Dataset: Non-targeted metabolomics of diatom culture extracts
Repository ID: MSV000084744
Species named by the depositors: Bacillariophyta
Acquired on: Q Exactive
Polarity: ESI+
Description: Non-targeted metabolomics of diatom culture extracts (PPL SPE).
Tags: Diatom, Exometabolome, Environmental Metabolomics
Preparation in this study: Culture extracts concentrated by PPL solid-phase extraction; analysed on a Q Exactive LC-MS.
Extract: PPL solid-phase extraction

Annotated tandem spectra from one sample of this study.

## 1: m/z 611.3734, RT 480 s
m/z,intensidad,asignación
81.070,12,C6H9+
93.070,24,C7H9+
95.050,20,C6H7O+
105.070,19,C8H9+
107.086,25,C8H11+
111.081,19,C7H11O+
119.086,26,C9H11+
121.065,17,C8H9O+
121.101,24,
131.086,19,C10H11+
133.101,100,
135.081,23,
143.086,13,C11H11+
145.101,19,
147.080,16,C10H11O+
149.096,51,
153.091,38,C9H13O2+
157.101,20,C12H13+
159.081,17,C11H11O+
159.117,12,C12H15+
161.096,17,C11H13O+
171.117,18,C13H15+
173.096,14,C12H13O+
183.117,13,C14H15+
185.132,13,C14H17+
211.148,13,C16H19+
221.133,22,C17H17+
235.149,12,C18H19+
249.164,19,C19H21+
251.179,19,C19H23+
261.164,13,C20H21+
263.179,26,C20H23+
279.174,14,C20H23O+
291.174,21,C21H23O+
309.186,19,C21H25O2+
611.371,19,C40H51O5+ (precursor)
ID: The ion is C40H51O5+. This ion alone may not settle the call.

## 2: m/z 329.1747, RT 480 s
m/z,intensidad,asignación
79.055,23,C6H7+
81.070,13,C6H9+
93.070,12,C7H9+
95.050,11,C6H7O+
105.070,13,C8H9+
107.049,85,C7H7O+
107.086,11,C8H11+
119.086,16,C9H11+
121.101,11,
133.101,19,
135.080,12,
143.085,12,C11H11+
145.101,14,
147.117,12,C11H15+
151.112,16,C10H15O+
157.101,16,C12H13+
161.096,51,C11H13O+
171.080,22,C12H11O+
175.112,42,C12H15O+
179.107,50,C11H15O2+
185.096,14,C13H13O+
189.091,24,C12H13O2+
191.070,11,C11H11O3+
203.070,15,C12H11O3+
203.107,41,C13H15O2+
207.101,22,C12H15O3+
221.116,14,C13H17O3+
231.101,17,C14H15O3+
249.112,17,C14H17O4+
251.143,19,C18H19O+
267.122,19,
269.153,22,C18H21O2+
273.112,11,C16H17O4+
287.164,65,C18H23O3+
311.164,19,C20H23O3+
329.174,100,C20H25O4+ (precursor)
ID: The ion is C20H25O4+.

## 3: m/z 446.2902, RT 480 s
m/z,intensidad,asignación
81.070,1,C6H9+
91.055,1,C7H7+
93.058,1,
93.070,1,C7H9+
95.050,2,C6H7O+
95.086,1,C7H11+
105.070,2,C8H9+
107.086,2,C8H11+
109.065,1,C7H9O+
112.112,6,C7H14N+
119.086,1,C9H11+
120.081,6,C8H10N+
121.089,7,
121.101,1,
128.107,5,C7H14NO+
131.086,2,C10H11+
133.101,1,
138.128,2,C9H16N+
143.085,1,C11H11+
145.101,2,
149.096,1,
150.128,3,C10H16N+
153.078,1,
157.101,1,C12H13+
159.117,1,C12H15+
162.128,19,C11H16N+
163.135,9,C11H17N+•
164.143,7,C11H18N+
167.107,1,C10H15O2+
302.211,2,C19H28NO2+
342.243,1,C22H32NO2+
368.258,2,C24H34NO2+
370.274,21,C24H36NO2+
386.269,6,C24H36NO3+
428.280,8,C26H38NO4+
446.290,100,C26H40NO5+ (precursor)
ID: The ion is C26H40NO5+.

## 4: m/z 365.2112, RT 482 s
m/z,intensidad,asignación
83.050,30,C5H7O+
95.050,20,C6H7O+
119.086,15,C9H11+
147.080,13,C10H11O+
149.096,23,
153.091,15,C9H13O2+
157.101,24,C12H13+
163.112,32,C11H15O+
167.070,16,C9H11O3+
169.101,18,C13H13+
171.117,14,C13H15+
183.117,15,C14H15+
185.096,15,C13H13O+
187.112,20,C13H15O+
195.117,24,C15H15+
197.096,18,C14H13O+
199.112,60,C14H15O+
209.133,15,C16H17+
211.112,53,C15H15O+
213.127,21,C15H17O+
221.133,18,C17H17+
235.148,22,C18H19+
237.164,26,C18H21+
239.143,15,C17H19O+
253.158,20,C18H21O+
263.143,20,C19H19O+
265.159,13,C19H21O+
279.174,14,C20H23O+
281.154,46,C19H21O2+
305.190,23,C22H25O+
307.169,55,C21H23O2+
323.200,21,C22H27O2+
333.169,21,
337.216,15,C23H29O2+
347.200,40,C24H27O2+
365.211,100,C24H29O3+ (precursor)
ID: The ion is C24H29O3+.

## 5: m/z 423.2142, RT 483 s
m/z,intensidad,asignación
83.050,1,
93.070,1,
95.050,2,C6H7O+
105.070,1,
107.086,1,
109.065,1,
119.086,1,
121.065,1,
121.101,1,
123.081,1,
133.101,1,
135.080,1,
137.096,1,
145.101,1,
149.096,1,
157.101,1,
159.080,1,
161.096,1,
176.081,19,
213.127,1,
215.106,1,
239.105,1,
241.120,1,
267.136,1,
281.152,1,
295.168,1,C18H24NaO2+
307.167,2,C19H24NaO2+
309.146,3,C18H22NaO3+
311.162,2,C18H24NaO3+
323.162,4,C19H24NaO3+
324.169,15,C19H25NaO3+•
325.177,31,C19H26NaO3+
337.178,1,
343.188,1,
366.205,1,
423.214,100,C24H32NaO5+ (precursor)
ID: Likely formula C24H32O5 ([M+Na]+, ion C24H32NaO5+).

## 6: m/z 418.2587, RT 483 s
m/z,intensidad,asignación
83.050,7,C5H7O+
93.070,5,C7H9+
95.050,100,C6H7O+
105.070,6,C8H9+
107.086,5,C8H11+
109.065,9,C7H9O+
111.081,6,C7H11O+
119.086,8,C9H11+
121.065,6,C8H9O+
121.101,5,
131.085,5,C10H11+
133.101,5,
135.080,7,
143.085,8,C11H11+
145.101,17,
147.080,7,C10H11O+
149.096,11,
153.091,13,C9H13O2+
157.101,10,C12H13+
159.117,7,C12H15+
161.096,5,C11H13O+
169.101,6,C13H13+
171.117,9,C13H15+
173.096,16,C12H13O+
175.112,5,C12H15O+
179.106,6,C11H15O2+
183.117,8,C14H15+
187.112,7,C13H15O+
189.091,4,C12H13O2+
189.127,9,C13H17O+
195.117,10,C15H15+
199.111,5,C14H15O+
211.112,6,C15H15O+
213.127,6,C15H17O+
365.211,5,C24H29O3+
383.221,7,C24H31O4+
ID: Likely formula C24H32O5 ([M+NH4]+, ion C24H36NO5+).

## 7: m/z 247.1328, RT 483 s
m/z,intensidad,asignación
83.050,4,C5H7O+
95.050,100,C6H7O+
105.070,12,C8H9+
107.086,5,C8H11+
109.065,4,C7H9O+
117.070,6,C9H9+
119.086,11,C9H11+
124.087,5,
131.086,7,C10H11+
133.101,6,
135.080,13,
137.060,9,C8H9O2+
137.096,4,C9H13O+
143.086,20,C11H11+
145.101,32,
147.080,26,C10H11O+
157.101,11,C12H13+
159.080,7,C11H11O+
159.117,15,C12H15+
161.096,20,C11H13O+
163.039,6,C9H7O3+
163.075,5,C10H11O2+
169.101,6,C13H13+
171.080,19,C12H11O+
173.096,5,C12H13O+
173.133,4,C13H17+
183.117,6,C14H15+
187.112,17,C13H15O+
189.091,87,C12H13O2+
201.127,8,C14H17O+
205.122,4,
211.112,5,C15H15O+
229.104,4,
229.122,12,C15H17O2+
229.158,5,
247.132,50,C15H19O3+ (precursor)
ID: The ion is C15H19O3+.

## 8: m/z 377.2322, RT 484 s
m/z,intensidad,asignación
83.050,25,C5H7O+
85.065,14,C5H9O+
93.070,16,C7H9+
95.050,24,C6H7O+
107.086,26,C8H11+
109.065,19,C7H9O+
113.060,32,C6H9O2+
119.086,32,C9H11+
121.101,44,
125.060,21,C7H9O2+
131.086,15,C10H11+
133.101,21,
135.080,16,
137.060,15,C8H9O2+
141.055,14,C7H9O3+
145.101,23,
147.080,14,C10H11O+
149.096,23,
159.080,16,C11H11O+
161.096,16,C11H13O+
167.107,99,C10H15O2+
171.117,19,C13H15+
173.132,31,C13H17+
175.148,26,C13H19+
187.148,19,C14H19+
199.112,15,C14H15O+
215.143,15,C15H19O+
233.153,31,C15H21O2+
243.138,17,C16H19O2+
273.185,16,C18H25O2+
285.184,36,C19H25O2+
309.185,33,C21H25O2+
327.195,78,C21H27O3+
345.206,100,C21H29O4+
359.221,37,C22H31O4+
377.233,92,C22H33O5+ (precursor)
ID: The ion is C22H33O5+.

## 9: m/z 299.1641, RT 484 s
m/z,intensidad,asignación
83.050,31,C5H7O+
93.070,19,C7H9+
95.050,18,C6H7O+
105.070,20,C8H9+
107.086,31,C8H11+
109.101,66,C8H13+
119.086,22,C9H11+
121.065,26,C8H9O+
135.080,39,
145.101,24,
147.080,33,C10H11O+
157.101,17,C12H13+
159.080,28,C11H11O+
159.117,47,C12H15+
161.060,19,C10H9O2+
161.096,18,C11H13O+
163.075,36,C10H11O2+
169.101,21,C13H13+
171.117,16,C13H15+
173.096,38,C12H13O+
183.117,19,C14H15+
187.112,100,C13H15O+
197.096,29,C14H13O+
199.112,17,C14H15O+
211.112,52,C15H15O+
211.147,17,
215.107,41,C14H15O2+
223.112,19,C16H15O+
224.119,16,C16H16O+•
225.127,31,C16H17O+
238.135,16,C17H18O+•
239.143,59,C17H19O+
253.158,55,C18H21O+
271.169,16,C18H23O2+
281.153,64,C19H21O2+
299.164,85,C19H23O3+ (precursor)
ID: The ion is C19H23O3+.

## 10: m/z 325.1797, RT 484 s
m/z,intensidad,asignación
83.050,36,C5H7O+
85.029,25,C4H5O2+
93.070,16,C7H9+
95.050,19,C6H7O+
107.086,11,C8H11+
121.065,22,C8H9O+
123.081,20,
137.096,15,C9H13O+
145.101,13,
147.080,17,C10H11O+
149.096,11,
159.080,13,C11H11O+
173.096,27,C12H13O+
181.101,16,C14H13+
195.117,23,C15H15+
197.132,14,C15H17+
199.113,14,C14H15O+
205.098,26,
207.117,24,C16H15+
209.097,23,C15H13O+
213.128,12,C15H17O+
223.112,31,C16H15O+
223.148,29,C17H19+
225.127,23,C16H17O+
239.143,21,C17H19O+
241.122,27,C16H17O2+
247.149,12,
265.160,16,C19H21O+
269.117,29,C17H17O3+
279.174,17,C20H23O+
281.154,13,C19H21O2+
282.161,26,C19H22O2+•
283.169,20,C19H23O2+
289.156,13,
307.168,25,
325.180,100,C21H25O3+ (precursor)
ID: The ion is C21H25O3+. Class: Steroids and steroid derivatives.
Possible structures for C21H26O4 [M+H-H2O]+ (probability): CC(=O)C12OC1CC1C3CCC4=CC(=O)CCC4(C)C3C(=O)CC12C, p=12% | not listed, p=88%

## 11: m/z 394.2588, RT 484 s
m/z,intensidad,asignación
83.050,12,C5H7O+
85.065,9,C5H9O+
93.070,8,C7H9+
95.050,7,C6H7O+
107.086,9,C8H11+
109.065,6,C7H9O+
113.060,29,C6H9O2+
119.086,10,C9H11+
121.101,24,
133.101,7,
135.080,7,
137.060,8,C8H9O2+
141.055,8,C7H9O3+
145.101,8,
149.096,9,
157.101,6,C12H13+
161.096,7,C11H13O+
167.107,56,C10H15O2+
171.117,7,C13H15+
173.132,16,C13H17+
187.148,7,C14H19+
199.112,7,C14H15O+
225.127,6,
227.143,6,
233.153,5,C15H21O2+
243.138,6,
245.153,10,C16H21O2+
255.174,8,
263.162,7,
271.133,7,
271.169,8,
283.169,6,C19H23O2+
309.185,14,C21H25O2+
327.195,52,C21H27O3+
345.206,100,C21H29O4+
377.233,8,C22H33O5+
ID: The ion is C22H36NO5+.

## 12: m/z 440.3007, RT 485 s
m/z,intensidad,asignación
75.045,100,C3H7O2+
81.070,4,C6H9+
83.050,5,C5H7O+
83.086,8,C6H11+
93.070,9,C7H9+
95.050,5,C6H7O+
97.065,5,C6H9O+
99.044,5,C5H7O2+
105.070,6,C8H9+
107.086,10,C8H11+
109.065,4,C7H9O+
109.102,8,C8H13+
113.060,4,C6H9O2+
115.076,9,C6H11O2+
119.086,7,C9H11+
121.101,21,
123.081,5,
125.096,6,C8H13O+
131.086,5,C10H11+
135.080,8,
143.086,8,C11H11+
145.101,8,
149.096,10,
157.101,8,C12H13+
159.080,6,C11H11O+
161.096,5,C11H13O+
167.107,52,C10H15O2+
173.096,13,C12H13O+
175.112,11,C12H15O+
179.107,5,C11H15O2+
187.112,6,C13H15O+
201.091,7,C13H13O2+
203.107,5,C13H15O2+
225.128,5,C16H17O+
309.184,6,C21H25O2+
341.211,10,C22H29O3+
ID: Likely formula C24H38O6 ([M+NH4]+, ion C24H42NO6+).
